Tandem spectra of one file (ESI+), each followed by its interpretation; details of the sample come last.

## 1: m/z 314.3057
strong (>30%): 57.0704 [C4H9+] 69.0703 [C5H9+] 71.0859 [C5H11+] 81.0701 [C6H9+] 83.0857 [C6H11+] 85.1013 [C6H13+] 95.0856 [C7H11+] 97.1013 [C7H13+] 111.1170 [C8H15+] 279.2322
medium (5-30%): 55.0548 [C4H7+] 67.0547 [C5H7+] 97.0650 [C6H9O+] 107.0857 [C8H11+] 109.1014 [C8H13+] 115.0868 116.1073 121.1014 123.0806 [C8H11O+] 123.1170 125.0964 [C8H13O+] 125.1328 [C9H17+] 135.0807 135.1172 [C10H15+] 149.0963 254.2843 [C17H36N+] 279.1958 314.3054 [C19H40NO2+ precursor]
Annotation: Composition C19H40NO2+; not identified further. RT 4.6 min.

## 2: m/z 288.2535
strong (>30%): 88.0758 [C4H10NO+] 106.0864 [C4H12NO2+]
medium (5-30%): 70.0655 [C4H8N+] 227.2007 [C14H27O2+] 288.2537 [C16H34NO3+ precursor]
weak (<5%): 57.0704 [C4H9+] 67.0546 [C5H7+] 69.0703 71.0495 71.0858 [C5H11+] 81.0701 [C6H9+] 83.0857 [C6H11+] 85.1013 [C6H13+] 89.0791 90.9767 95.0856 [C7H11+] 97.1013 107.0897 109.1013 [C8H13+] 220.9347 228.2041 270.2427 [C16H32NO2+]
Annotation: [M+H]+ of Lauryl diethanolamide (C16H33NO3); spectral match. CCCCCCCCCCCC(=O)N(CCO)CCO The spectrum does not place double bonds or branches. Compound class: Lipids and lipid-like molecules > Fatty Acyls. RT 4.8 min.

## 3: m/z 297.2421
strong (>30%): 57.0704 [C4H9+] 67.0546 [C5H7+] 69.0702 [C5H9+] 81.0701 [C6H9+] 83.0857 [C6H11+] 85.0649 [C5H9O+] 95.0856 [C7H11+] 97.1013 [C7H13+] 107.0856 [C8H11+] 109.1014 [C8H13+] 121.1014 123.1170 135.1171 [C10H15+] 279.2318 [C18H31O2+]
medium (5-30%): 55.0548 [C4H7+] 71.0494 [C4H7O+] 71.0858 [C5H11+] 73.0399 93.0700 [C7H9+] 97.0648 [C6H9O+] 99.0806 [C6H11O+] 111.1169 [C8H15+] 133.1015 [C10H13+] 149.1327 [C11H17+] 161.1324 [C12H17+] 261.2214 [C18H29O+] 280.2353 297.2404 [C18H33O3+ precursor]
Annotation: Composition C18H33O3+; not identified further. RT 4.8 min.

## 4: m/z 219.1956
strong (>30%): 57.0704 [C4H9+] 89.0598
medium (5-30%): 55.0548 [C4H7+] 82.9450 83.0857 [C6H11+] 90.0632 90.9767 101.0963 [C6H13O+] 107.0704 [C4H11O3+] 145.1225 [C8H17O2+] 163.1331 [C8H19O3+]
weak (<5%): 58.0738 59.0497 69.0702 71.0859 73.0651 109.1015 119.0859 121.1014 122.0969 123.0243 123.0807 133.1014 161.1327 173.1331 177.1281 201.1280 203.1435
Annotation: Composition C12H27O3+; not identified further. Class: Organooxygen compounds. RT 4.8 min.

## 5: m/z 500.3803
strong (>30%): 89.0598 [C4H9O2+] 133.0863 [C6H13O3+]
medium (5-30%): 57.0704 [C4H9+] 71.0859 [C5H11+] 90.0631 95.0857 [C7H11+] 97.0649 [C6H9O+] 123.0807 [C8H11O+] 134.0897 177.1126 [C8H17O4+] 228.1959 [C13H26NO2+] 283.1751 [C12H27O7+]
weak (<5%): 69.0703 [C5H9+] 73.0651 [C4H9O+] 74.0968 81.0701 83.0858 87.0443 99.0442 109.1014 111.0807 [C7H11O+] 113.0598 121.1015 137.0965 [C9H13O+] 141.0913 195.1233 201.1852 284.1791
Annotation: C24H54NO9+; most likely C24H50O9 as [M+NH4]+. No structure assigned. Class: Organooxygen compounds. RT 4.8 min.
Candidates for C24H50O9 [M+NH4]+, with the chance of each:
CCCCCCCCOCCOCCOCCOCCOCCOCCOCCOCCO, p=0.30
CCCCC(CC)COCCOCCOCCOCCOCCOCCOCCOCCO, p=0.03
other, p=0.67

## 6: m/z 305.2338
strong (>30%): 199.1698 [C12H23O2+]
medium (5-30%): 57.0704 [C4H9+] 69.0702 [C5H9+] 71.0859 [C5H11+] 83.0857 [C6H11+] 89.0598 [C4H9O2+] 97.1013 [C7H13+] 107.0704 [C4H11O3+] 111.1170 [C8H15+] 131.0277 200.1731
weak (<5%): 55.0548 67.0547 81.0701 85.1013 90.9767 95.0856 105.0700 109.1013 121.0651 123.0807 125.1328 173.0383 189.1278 249.1828
Annotation: C16H33O5+; most likely C16H32O5 as [M+H]+. No structure assigned. RT 4.8 min.
Candidates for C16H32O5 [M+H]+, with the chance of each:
2-[2-(2-hydroxyethoxy)ethoxy]ethyl decanoate, CCCCCCCCCC(=O)OCCOCCOCCO, p=0.45
other, p=0.55

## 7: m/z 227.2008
strong (>30%): 69.0702 [C5H9+] 83.0857 [C6H11+] 95.0856 [C7H11+] 107.0857 [C8H11+] 109.1014 [C8H13+] 121.1014 123.1170 135.1171 149.1327 [C11H17+] 151.1483 [C11H19+] 191.1798 [C14H23+]
medium (5-30%): 55.0547 [C4H7+] 57.0704 [C4H9+] 67.0546 [C5H7+] 81.0701 [C6H9+] 85.0649 [C5H9O+] 90.9767 93.0700 [C7H9+] 97.1013 [C7H13+] 99.0805 [C6H11O+] 110.1047 111.1170 [C8H15+] 125.0963 [C8H13O+] 127.1120 [C8H15O+] 150.1360 152.1516 192.1832 227.2008 [C14H27O2+ precursor]
Annotation: Composition C14H27O2+; not identified further. RT 4.8 min.

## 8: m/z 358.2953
strong (>30%): 67.0546 [C5H7+] 69.0702 [C5H9+] 74.0967 81.0701 [C6H9+] 83.0857 [C6H11+] 85.0649 [C5H9O+] 93.0699 [C7H9+] 95.0160 95.0856 [C7H11+] 107.0857 [C8H11+] 109.1014 [C8H13+] 121.1014 123.1171 135.1171 [C10H15+] 279.2322 [C18H31O2+] 295.2272 [C18H31O3+] 341.2516
medium (5-30%): 57.0704 [C4H9+] 97.0649 [C6H9O+] 97.1013 [C7H13+] 99.0805 [C6H11O+] 111.0807 [C7H11O+] 119.0858 [C9H11+] 123.0806 [C8H11O+] 125.0964 [C8H13O+] 133.1017 [C10H13+] 149.1328 [C11H17+] 323.2403
Annotation: Composition C20H40NO4+; not identified further. RT 4.8 min.

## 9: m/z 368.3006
strong (>30%): 71.0859 [C5H11+] 89.0599 [C4H9O2+] 133.0863 [C6H13O3+]
medium (5-30%): 57.0704 [C4H9+] 69.0703 [C5H9+] 123.0808 [C8H11O+] 177.1125 [C8H17O4+] 201.1855 [C12H25O2+] 239.1492 [C10H23O6+] 351.2743 [C18H39O6+] 352.2780
weak (<5%): 73.0651 74.0968 81.0702 [C6H9+] 83.0858 90.0631 95.0856 [C7H11+] 97.0650 107.0858 [C8H11+] 109.1014 [C8H13+] 113.1328 121.1016 123.1172 134.0897 151.0967 [C6H15O4+] 157.1590 195.1232 245.2115
Annotation: C18H42NO6+; most likely C18H38O6 as [M+NH4]+. No structure assigned. Class: Organooxygen compounds. RT 4.7 min.
Candidates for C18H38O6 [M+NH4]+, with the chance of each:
3,6,9,12,15-Pentaoxatricosan-1-ol, CCCCCCCCOCCOCCOCCOCCOCCO, p=0.29
CCC(C)CCCCOCCOCCOCCOCCOCCO, p=0.11
other, p=0.60

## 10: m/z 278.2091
strong (>30%): 278.2093 [C15H29NNaO2+ precursor]
medium (5-30%): 80.9481 81.0701 [C6H9+] 95.0856 [C7H11+] 109.1014 [C8H13+] 123.0807 [C8H11O+] 239.2121
weak (<5%): 57.0704 [C4H9+] 67.0546 [C5H7+] 69.0702 [C5H9+] 83.0857 [C6H11+] 90.9768 93.0700 [C7H9+] 107.0856 [C8H11+] 119.0859 [C9H11+] 121.1013 123.1170 125.0964 [C8H13O+] 135.1171 [C10H15+] 137.0964 [C9H13O+] 137.1329 [C10H17+] 149.0235 149.1327 [C11H17+] 161.1325 [C12H17+] 163.1118 219.0570 235.1327 261.1850
Annotation: Composition C15H29NNaO2+; not identified further. This ion alone may not settle the call. RT 4.8 min.

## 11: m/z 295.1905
strong (>30%): 57.0704 [C4H9+] 69.0702 [C5H9+] 81.0701 [C6H9+] 83.0857 [C6H11+] 85.0286 [C4H5O2+] 90.9768 95.0857 [C7H11+] 97.1014 [C7H13+] 101.0236 [C4H5O3+] 109.1014 [C8H13+] 121.1015 123.0807 [C8H11O+] 139.1121 [C9H15O+] 175.1121 [C12H15O+] 221.1175 [C13H17O3+] 239.1280 [C13H19O4+] 279.2321 295.1904 [C17H27O4+ precursor]
medium (5-30%): 71.0859 [C5H11+] 97.0649 [C6H9O+] 107.0857 [C8H11+] 123.1171 133.1015 [C10H13+] 135.1172 [C10H15+] 171.1384 [C10H19O2+] 193.1230 [C12H17O2+] 265.2276 277.2156
Annotation: Composition C17H27O4+; not identified further. RT 4.8 min.

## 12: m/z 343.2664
strong (>30%): 95.0160 [C2H7O2S+] 95.0856 [C7H11+] 325.2559 [C20H37OS+]
medium (5-30%): 55.0547 [C4H7+] 57.0704 [C4H9+] 67.0546 [C5H7+] 69.0702 [C5H9+] 71.0858 [C5H11+] 74.0967 77.0056 [C2H5OS+] 81.0701 [C6H9+] 83.0857 [C6H11+] 97.1013 [C7H13+] 107.0857 [C8H11+] 109.1014 [C8H13+] 111.0806 [C7H11O+] 111.1169 [C8H15+] 121.1014 123.1170 135.1170 [C10H15+] 137.1328 [C10H17+] 281.2472 [C18H33O2+] 326.2589
weak (<5%): 93.0700 [C7H9+] 116.0529 123.0805 [C8H11O+] 149.1330 [C11H17+] 343.2660 [C20H39O2S+ precursor]
Annotation: Formula only (level 4): ion C20H39O2S+; adduct uncertain. RT 4.9 min.

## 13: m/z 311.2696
strong (>30%): 95.0856 [C7H11+] 109.1014 [C8H13+] 123.1171 221.2266 [C16H29+] 311.2697 [C18H35N2O2+ precursor]
medium (5-30%): 57.0704 [C4H9+] 61.0401 67.0546 [C5H7+] 69.0703 [C5H9+] 73.0400 [C2H5N2O+] 81.0701 [C6H9+] 83.0857 [C6H11+] 85.1014 [C6H13+] 97.1014 [C7H13+] 107.0857 [C8H11+] 121.1014 123.0806 [C8H11O+] 127.1121 [C8H15O+] 135.1171 [C10H15+] 137.1329 [C10H17+] 149.0236 149.1328 [C11H17+] 151.1484 [C11H19+] 155.1432 [C10H19O+] 197.1653 [C11H21N2O+] 222.2301 268.2637 [C17H34NO+] 281.2592 [C17H33N2O+]
Annotation: Composition C18H35N2O2+; not identified further. RT 4.8 min.

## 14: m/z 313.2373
strong (>30%): 69.0702 [C5H9+] 81.0701 [C6H9+] 83.0857 [C6H11+] 95.0856 [C7H11+] 97.1013 [C7H13+] 109.1014 [C8H13+] 121.1014 123.1170 268.2636
medium (5-30%): 55.0547 [C4H7+] 57.0704 [C4H9+] 67.0546 [C5H7+] 71.0858 [C5H11+] 85.0649 [C5H9O+] 97.0649 [C6H9O+] 107.0856 [C8H11+] 111.1170 [C8H15+] 123.0806 125.0963 [C8H13O+] 127.1120 [C8H15O+] 135.1170 [C10H15+] 137.1328 [C10H17+] 143.1068 [C8H15O2+] 149.1327 [C11H17+] 151.1483 [C11H19+] 277.2162 [C18H29O2+] 279.2320 295.2267 [C18H31O3+]
Annotation: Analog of FA 16:1; mass difference +58.0055, +C2H2O2. So [M+H]+ of C18H32O4. The scaffold is a hypothesis. RT 4.8 min.

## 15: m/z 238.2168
strong (>30%): 238.2167 [C15H28NO+ precursor]
medium (5-30%): 109.1014 [C8H13+] 123.0807 [C8H11O+] 126.0916 [C7H12NO+] 221.1902 [C15H25O+]
weak (<5%): 57.0704 [C4H9+] 67.0546 [C5H7+] 69.0703 [C5H9+] 81.0701 [C6H9+] 83.0857 [C6H11+] 95.0856 [C7H11+] 107.0857 [C8H11+] 113.0711 121.1014 122.0966 [C8H12N+] 123.1170 127.0869 133.1015 135.1172 [C10H15+] 137.0965 [C9H13O+] 141.1026 147.1169 151.1120 [C10H15O+] 165.1276 [C11H17O+] 179.1435 [C12H19O+] 179.1797 [C13H23+] 196.2066 [C13H26N+] 203.1798 [C15H23+]
Annotation: Composition C15H28NO+; not identified further. RT 4.7 min.

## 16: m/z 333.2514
strong (>30%): 333.2517 [C18H34N2NaO2+ precursor]
medium (5-30%): 89.0598 95.0856 [C7H11+] 151.0967 303.2408 [C17H32N2NaO+]
weak (<5%): 55.0547 [C4H7+] 57.0704 [C4H9+] 67.0546 [C5H7+] 69.0451 [C3H5N2+] 69.0703 [C5H9+] 71.0495 [C4H7O+] 81.0701 [C6H9+] 83.0857 [C6H11+] 85.0650 [C5H9O+] 93.0700 [C7H9+] 97.0650 [C6H9O+] 97.1013 [C7H13+] 99.0441 [C5H7O2+] 99.0804 [C6H11O+] 109.1014 [C8H13+] 111.1170 [C8H15+] 121.1013 123.0807 [C8H11O+] 123.1170 135.1172 [C10H15+] 199.0971 269.2591 [C16H33N2O+] 304.2444
Annotation: Composition C18H34N2NaO2+; not identified further. This ion alone may not settle the call. RT 4.8 min.

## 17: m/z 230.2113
strong (>30%): 202.2171 [C12H28NO+] 212.2013 [C13H26NO+] 230.2117 [C13H28NO2+ precursor]
medium (5-30%): 57.0704 [C4H9+] 58.0656 [C3H8N+] 62.0605 [C2H8NO+] 69.0703 [C5H9+] 71.0859 [C5H11+] 72.0447 [C3H6NO+] 81.0701 [C6H9+] 83.0857 [C6H11+] 85.0650 [C5H9O+] 85.1013 [C6H13+] 95.0856 [C7H11+] 107.0857 [C8H11+] 109.1014 [C8H13+] 119.0857 [C9H11+] 121.1015 123.1171 135.1172 [C10H15+] 184.2064 [C12H26N+] 203.2204 213.1853 [C13H25O2+]
weak (<5%): 97.1012 [C7H13+] 137.1330 [C10H17+] 175.1484 177.1642 [C13H21+] 213.2043
Annotation: Composition C13H28NO2+; not identified further. RT 4.7 min.

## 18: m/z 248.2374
strong (>30%): 248.2375 [C17H30N+ precursor]
medium (5-30%): 81.0701 [C6H9+]
weak (<5%): 55.0548 [C4H7+] 57.0704 [C4H9+] 58.0656 [C3H8N+] 69.0703 [C5H9+] 79.0544 [C6H7+] 83.0857 [C6H11+] 87.0190 95.0856 [C7H11+] 105.0700 [C8H9+] 107.0856 [C8H11+] 109.1013 [C8H13+] 113.0711 119.0857 [C9H11+] 121.1014 123.0807 124.0872 133.1016 [C10H13+] 135.1173 [C10H15+] 137.0965 147.1172 [C11H15+] 161.1329 [C12H17+] 165.1023 189.1642 [C14H21+] 203.1799 [C15H23+] 213.1641 231.1746
Annotation: Composition C17H30N+; not identified further. RT 4.6 min.

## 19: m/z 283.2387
strong (>30%): 283.2383 [C16H31N2O2+ precursor]
medium (5-30%): 55.0548 [C4H7+] 57.0704 [C4H9+] 69.0703 [C5H9+] 71.0859 [C5H11+] 73.0400 [C2H5N2O+] 81.0701 [C6H9+] 83.0857 [C6H11+] 85.0649 [C5H9O+] 85.1014 [C6H13+] 95.0856 [C7H11+] 97.1013 [C7H13+] 107.0856 [C8H11+] 109.1014 [C8H13+] 111.1171 [C8H15+] 113.0711 [C5H9N2O+] 121.1014 123.1170 149.1328 [C11H17+] 211.2062 [C14H27O+] 265.2278 [C16H29N2O+]
weak (<5%): 60.0449 [C2H6NO+] 67.0546 [C5H7+] 93.0700 [C7H9+] 135.1171 [C10H15+] 193.1958 [C14H25+] 240.2688 249.1850
Annotation: The ion is best explained as C16H31N2O2+. RT 4.7 min.

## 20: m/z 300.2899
strong (>30%): 282.2792 [C18H36NO+] 300.2898 [C18H38NO2+ precursor]
medium (5-30%): 86.0601 [C4H8NO+] 100.0757 283.2826
weak (<5%): 57.0703 58.0656 67.0546 69.0702 70.0654 71.0494 [C4H7O+] 71.0858 81.0700 83.0857 88.0758 95.0856 [C7H11+] 99.0805 106.0864 109.1013 [C8H13+] 118.0864 121.1013 257.0995 265.2163 284.2946
Annotation: Level 3: C18H37NO2 | [M+H]+ | SPB 18:1;O2 or isomer. (sphingoid base). RT 4.8 min.

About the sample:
Acquired on: Q Exactive
This injection: run type: blank
Dataset: U19 T1000 Serum Untargeted Metabolomics
